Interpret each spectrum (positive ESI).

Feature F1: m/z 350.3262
top (above 50% of base peak):
151.097 [C6H15O4+], 333.300 [C19H41O4+ loss of NH3]
high (15-50%):
133.087, 334.302
mid (4-15%):
89.058, 99.116 [C7H15+], 152.101, 183.212 [C13H27+], 350.329 [C19H44NO4+ (precursor)]
low (below 4%):
96.094, 107.070, 113.135, 133.116, 157.122, 177.116, 208.136, 211.120, 235.170, 251.195, 275.192, 340.195, 348.218
Result: C19H44NO4+; most likely C19H40O4 as [M+NH4]+. No structure assigned. Likely class: Organooxygen compounds. Confidence 0.95. Eluted at 7.1 min.
Chance of each structure for C19H40O4 [M+NH4]+: 0.50 2-[2-(2-tridecoxyethoxy)ethoxy]ethanol, CCCCCCCCCCCCCOCCOCCOCCO | 0.08 2-[2-[2-(11-methyldodecoxy)ethoxy]ethoxy]ethanol, CC(C)CCCCCCCCCCOCCOCCOCCO | 0.42 none of these

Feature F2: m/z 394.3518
top (above 50% of base peak):
377.327 [C21H45O5+ loss of NH3]
high (15-50%):
195.123 [C8H19O5+], 378.332
mid (4-15%):
133.086, 177.112, 394.352 [C21H48NO5+ (precursor)]
low (below 4%):
89.060, 151.097, 271.261, 379.335
Result: C21H48NO5+; most likely C21H44O5 as [M+NH4]+. No structure assigned. Confidence 0.91. Eluted at 7.0 min.
Chance of each structure for C21H44O5 [M+NH4]+: 0.25 2-[2-[2-(2-tridecoxyethoxy)ethoxy]ethoxy]ethanol, CCCCCCCCCCCCCOCCOCCOCCOCCO | 0.03 2-[2-[2-[2-(11-methyldodecoxy)ethoxy]ethoxy]ethoxy]ethanol, CC(C)CCCCCCCCCCOCCOCCOCCOCCO | 0.72 none of these

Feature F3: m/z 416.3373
top (above 50% of base peak):
97.064 [C6H9O+], 125.061 [C7H9O2+], 143.070 [C7H11O3+], 399.312 [C23H43O5+ loss of NH3]
high (15-50%):
109.103, 115.072, 239.238 [C16H31O+], 267.270 [C18H35O+], 381.301 [C23H41O4+ loss of H2O + NH3], 381.336, 382.299, 400.321, 416.342
mid (4-15%):
84.066, 85.064 [C5H9O+], 116.081, 123.120, 127.074 [C7H11O2+], 144.077, 205.201, 240.240, 414.288
Result: C23H46NO5+; most likely C23H42O5 as [M+NH4]+. No structure assigned. Confidence 0.93. Eluted at 8.0 min.

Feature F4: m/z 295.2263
top (above 50% of base peak):
277.216 [C18H29O2+ loss of H2O]
high (15-50%):
95.085 [C7H11+], 99.080 [C6H11O+], 179.144, 278.221, 279.232, 295.227 [C18H31O3+ (precursor)]
mid (4-15%):
91.054 [C7H7+], 107.085 [C8H11+], 109.102 [C8H13+], 124.124, 135.116 [C10H15+], 143.084 [C11H11+], 147.119, 149.132 [C11H17+], 151.112 [C10H15O+], 153.127 [C10H17O+], 161.132 [C12H17+], 167.101, 189.128, 241.195 [C18H25+ loss of 3 H2O], 293.212
Result: C18H31O3+; most likely C18H30O3 as [M+H]+. No structure assigned. Confidence 0.85. Eluted at 6.5 min.

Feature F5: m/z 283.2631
top (above 50% of base peak):
247.243 [C18H31+ loss of 2 H2O], 265.253 [C18H33O+ loss of H2O]
high (15-50%):
85.101 [C6H13+], 139.112 [C9H15O+], 157.122 [C9H17O2+], 283.262 [C18H35O2+ (precursor)]
mid (4-15%):
111.082, 125.096 [C8H13O+], 135.116 [C10H15+], 143.108, 149.133 [C11H17+], 153.126 [C10H17O+], 163.148, 167.144, 171.140, 177.165, 181.156, 191.180, 195.172, 199.171, 248.247, 266.256
Result: The ion is C18H35O2+. Confidence 1.00. Eluted at 8.0 min.

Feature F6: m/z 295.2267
top (above 50% of base peak):
277.217 [C18H29O2+ loss of H2O]
high (15-50%):
135.116 [C10H15+], 179.145, 278.218, 295.229 [C18H31O3+ (precursor)]
mid (4-15%):
91.054 [C7H7+], 93.070 [C7H9+], 95.051, 99.082, 119.085 [C9H11+], 121.103, 147.117 [C11H15+], 149.132 [C11H17+], 151.111 [C10H15O+], 161.133 [C12H17+], 163.110, 165.128 [C11H17O+], 180.145, 199.147 [C15H19+ loss of C3H12O3], 235.170 [C15H23O2+ loss of C3H8O], 259.202, 293.209
Result: C18H31O3+; most likely C18H30O3 as [M+H]+. No structure assigned. Confidence 0.96. Eluted at 6.3 min.

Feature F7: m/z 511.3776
top (above 50% of base peak):
189.163 [C14H21+], 203.181 [C15H23+], 451.358 [C31H47O2+ loss of C2H4O2], 509.381
high (15-50%):
133.098, 175.150, 177.168, 187.148 [C14H19+], 191.178 [C14H23+], 201.163 [C15H21+], 204.179, 215.180 [C16H23+], 217.191, 229.193, 243.123, 247.166, 249.184 [C16H25O2+], 391.334 [C29H43+], 452.362, 453.375 [C31H49O2+ loss of C2H2O2], 511.382 [C33H51O4+ (precursor)]
mid (4-15%):
243.209
Result: The ion is C33H51O4+. Likely class: Prenol lipids. Confidence 1.00. Eluted at 8.3 min.

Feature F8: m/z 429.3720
top (above 50% of base peak):
429.371 [C29H49O2+ (precursor)]
mid (4-15%):
127.076 [C7H11O2+], 393.354 [C29H45+ loss of 2 H2O], 411.361 [C29H47O+ loss of H2O]
low (below 4%):
133.101 [C10H13+], 137.131 [C10H17+], 145.106, 157.102 [C12H13+], 159.116 [C12H15+], 161.131 [C12H17+], 173.133 [C13H17+], 175.111 [C12H15O+], 177.125, 186.136, 189.125, 201.165, 211.153, 226.954, 253.204, 395.368, 412.369 [C29H48O+•], 413.367
Result: The ion is C29H49O2+. Confidence 0.95. Eluted at 9.1 min.

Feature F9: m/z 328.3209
top (above 50% of base peak):
328.321 [C20H42NO2+ (precursor)]
mid (4-15%):
109.101 [C8H13+], 311.293 [C20H39O2+ loss of NH3]
low (below 4%):
117.090 [C6H13O2+], 143.107 [C8H15O2+], 145.100, 149.131, 183.120, 185.155 [C11H21O2+], 191.182, 197.153, 207.183, 219.210, 245.234, 291.271, 293.287, 296.182, 309.224, 309.273, 310.312 [C20H40NO+ loss of H2O], 312.305, 326.280
Result: The ion is C20H42NO2+. Confidence 1.00. Eluted at 7.7 min.
Chance of each structure for C20H41NO2 [M+H]+: 0.12 NAE 18:0, CCCCCCCCCCCCCCCCCC(=O)NCCO | 0.88 none of these

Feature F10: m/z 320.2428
top (above 50% of base peak):
145.086 [C7H13O3+]
high (15-50%):
303.214 [C16H31O5+ loss of NH3]
mid (4-15%):
89.022, 146.087, 201.149 [C11H21O3+], 219.158 [C11H23O4+], 304.223
low (below 4%):
89.060, 165.090, 229.148, 247.155
Result: C16H34NO5+; most likely C16H30O5 as [M+NH4]+. No structure assigned. Confidence 0.97. Eluted at 7.0 min.

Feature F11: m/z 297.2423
top (above 50% of base peak):
183.137 [C11H19O2+], 279.231 [C18H31O2+ loss of H2O]
high (15-50%):
251.237 [C17H31O+ loss of CH2O2], 297.242 [C18H33O3+ (precursor)]
mid (4-15%):
95.084, 99.080 [C6H11O+], 109.102 [C8H13+], 121.102 [C9H13+], 141.126 [C9H17O+], 153.127 [C10H17O+], 169.159 [C11H21O+], 184.141, 252.241, 261.220 [C18H29O+ loss of 2 H2O], 280.234
low (below 4%):
93.068, 123.117, 137.133, 147.118, 163.152, 169.125, 233.224
Result: The ion is C18H33O3+. Confidence 1.00. Eluted at 6.6 min.

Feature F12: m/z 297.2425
top (above 50% of base peak):
279.232 [C18H31O2+ loss of H2O]
high (15-50%):
277.216, 280.236
mid (4-15%):
95.084, 107.086 [C8H11+], 109.101 [C8H13+], 123.119, 137.132 [C10H17+], 151.113, 169.123 [C10H17O2+], 278.222, 295.228, 297.242 [C18H33O3+ (precursor)]
low (below 4%):
91.053, 122.105, 125.096, 133.099, 163.150, 167.142, 179.146, 251.239, 261.219
Result: The ion is C18H33O3+. Confidence 1.00. Eluted at 6.6 min.

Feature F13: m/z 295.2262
top (above 50% of base peak):
179.143 [C12H19O+], 277.215 [C18H29O2+ loss of H2O]
high (15-50%):
135.116 [C10H15+], 278.218, 295.224 [C18H31O3+ (precursor)]
mid (4-15%):
91.055 [C7H7+], 93.067, 99.079 [C6H11O+], 107.085 [C8H11+], 149.131, 151.115, 161.132 [C12H17+], 177.128 [C12H17O+], 180.146, 235.168 [C15H23O2+ loss of C3H8O], 251.199, 259.207, 279.198, 279.221
low (below 4%):
95.086 [C7H11+], 106.079, 131.082
Result: [M+H]+ of C18H30O3. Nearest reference: FA 18:3;O; the fit is partial. Eluted at 6.3 min.

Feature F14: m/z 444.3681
top (above 50% of base peak):
125.059 [C7H9O2+], 143.071 [C7H11O3+], 427.344 [C25H47O5+ loss of NH3]
high (15-50%):
97.066, 409.336, 411.343, 428.350, 444.367 [C25H50NO5+ (precursor)]
mid (4-15%):
95.085 [C7H11+], 115.075 [C6H11O2+], 124.125, 143.101, 144.073, 187.107, 191.109, 205.122 [C13H17O2+], 208.183, 267.265, 410.340, 425.316, 427.298, 442.340
Result: C25H50NO5+; most likely C25H46O5 as [M+NH4]+. No structure assigned. Likely class: Fatty Acyls. Confidence 0.95. Eluted at 8.6 min.

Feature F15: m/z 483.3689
top (above 50% of base peak):
483.368 [C28H51O6+ (precursor)]
mid (4-15%):
97.101 [C7H13+], 109.103, 125.096 [C8H13O+], 189.112 [C9H17O4+], 227.126 [C12H19O4+], 467.368, 481.359
low (below 4%):
95.085 [C7H11+], 153.090 [C9H13O2+], 157.125, 163.115, 171.103, 207.100 [C12H15O3+], 209.118 [C12H17O3+], 228.130, 229.152, 238.118 [C13H18O4+•], 239.243, 325.272 [C20H37O3+], 463.369, 465.328
Result: The ion is C28H51O6+. Possibly formed in the source. Confidence 0.94. Eluted at 8.1 min.

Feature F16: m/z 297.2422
top (above 50% of base peak):
279.232 [C18H31O2+ loss of H2O]
high (15-50%):
169.123 [C10H17O2+], 280.237, 297.242 [C18H33O3+ (precursor)]
mid (4-15%):
81.071 [C6H9+], 95.086 [C7H11+], 109.102 [C8H13+], 123.116 [C9H15+], 127.111 [C8H15O+], 137.096 [C9H13O+], 137.133 [C10H17+], 147.118, 151.149 [C11H19+], 261.222 [C18H29O+ loss of 2 H2O], 277.214, 278.218, 281.240
low (below 4%):
153.129, 170.127, 179.142, 233.224, 251.235
Result: The ion is C18H33O3+. Confidence 1.00. Eluted at 6.6 min.

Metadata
Source given for the study: Homo sapiens
Instrument: maXis
Preparation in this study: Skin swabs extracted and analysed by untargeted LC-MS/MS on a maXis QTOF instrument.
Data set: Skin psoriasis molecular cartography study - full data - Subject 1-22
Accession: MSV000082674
